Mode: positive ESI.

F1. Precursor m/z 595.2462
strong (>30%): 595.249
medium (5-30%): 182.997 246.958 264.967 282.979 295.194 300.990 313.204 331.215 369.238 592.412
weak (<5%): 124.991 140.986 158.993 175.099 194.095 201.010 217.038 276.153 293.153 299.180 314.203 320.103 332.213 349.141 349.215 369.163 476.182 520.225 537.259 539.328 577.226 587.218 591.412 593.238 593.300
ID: Not annotated. RT = 435 s

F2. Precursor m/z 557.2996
strong (>30%): 239.237 [C16H31O+] 313.275 [C19H37O3+] 331.286
medium (5-30%): 85.101 [C6H13+] 95.086 [C7H11+] 109.102 [C8H13+] 240.241 257.251 314.277 332.289
weak (<5%): 81.069 [C6H9+]
ID: Likely formula C25H48O11S ([M+H]+, ion C25H49O11S+). RT = 434 s

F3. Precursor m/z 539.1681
strong (>30%): 281.078 [C15H14NaO4+]
medium (5-30%): 137.059 [C8H9O2+] 237.110 [C11H18NaO4+] 259.091 282.079 299.091 [C17H15O5+] 401.122 [C21H21O8+] 537.259 537.314
weak (<5%): 151.086 402.122 464.246 528.104
ID: Ion formula C30H28NaO8+; adduct and structure open. RT = 449 s

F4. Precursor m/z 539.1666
strong (>30%): 281.078 [C15H14NaO4+]
medium (5-30%): 229.081 259.104 282.081 299.089 [C15H16NaO5+] 307.224 308.228 386.103 401.126 426.153 537.311
weak (<5%): 113.063 279.110 309.216 327.057 389.130 446.051 495.323 525.395
ID: Ion formula C30H28NaO8+; adduct and structure open. RT = 443 s

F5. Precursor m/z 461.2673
strong (>30%): 335.258 [C21H35O3+]
medium (5-30%): 81.070 [C6H9+] 95.085 [C7H11+] 183.043 [C12H7O2+] 201.053 [C5H14O6P+] 336.263 459.328
ID: Likely formula C23H41O7P ([M+H]+, ion C23H42O7P+). RT = 448 s.
Ranked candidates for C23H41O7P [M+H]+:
- 0.44 CCC=CCC=CCC=CCCCCCCCC(=O)OCC(O)COP(=O)(O)OCC
- 0.04 CCC=CCC=CCC=CCCCCCCCC(=O)OC(CO)COP(=O)(O)OCC (in silico)
- 0.52 something else

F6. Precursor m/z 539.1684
strong (>30%): 281.078 [C15H14NaO4+]
medium (5-30%): 282.084 299.095 300.102 537.311
weak (<5%): 153.054 [C8H9O3+] 217.116 274.171 450.110 480.915
ID: Ion formula C30H28NaO8+; adduct and structure open. RT = 433 s

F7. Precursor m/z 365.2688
strong (>30%): 365.269 [precursor]
medium (5-30%): 347.259 [C22H35O3+]
weak (<5%): 83.047 95.086 [C7H11+] 105.071 123.041 126.067 133.087 135.115 137.059 [C8H9O2+] 151.078 152.077 160.125 165.091 [C10H13O2+] 166.089 177.002 193.122 [C12H17O2+] 194.129 205.196 [C15H25+] 207.136 208.903 233.989 236.110 251.097 259.095 263.200 [C17H27O2+] 278.106 291.271 299.339 327.122 341.194 344.138 345.197 348.262 349.309 356.065
ID: Ion formula C22H37O4+; adduct and structure open. RT = 444 s

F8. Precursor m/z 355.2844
strong (>30%): 245.227 [C18H29+] 263.236 [C18H31O+] 337.275
medium (5-30%): 81.070 [C6H9+] 83.084 95.086 [C7H11+] 97.065 [C6H9O+] 109.101 [C8H13+] 111.080 [C7H11O+] 111.117 [C8H15+] 121.101 [C9H13+] 123.116 133.102 [C10H13+] 135.118 [C10H15+] 137.131 147.115 149.133 [C11H17+] 151.145 155.144 161.132 [C12H17+] 163.150 165.164 [C12H21+] 175.148 [C13H19+] 179.179 [C13H23+] 189.164 [C14H21+] 246.229 264.241 265.250 338.279 355.280 [precursor]
weak (<5%): 85.102 [C6H13+] 91.054 [C7H7+] 93.068 99.081 [C6H11O+] 141.124 181.160
ID: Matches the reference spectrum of MG 18:2: C21H38O4, ion [M+H]+. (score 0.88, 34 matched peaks). RT = 446 s

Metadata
Source: Citrus sinensis
Instrument: maXis 4G
Preparation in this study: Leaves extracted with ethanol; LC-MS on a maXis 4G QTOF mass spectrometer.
Material: leaf
Extract: ethanol
Method: maXis 4G LC-MS
Dataset: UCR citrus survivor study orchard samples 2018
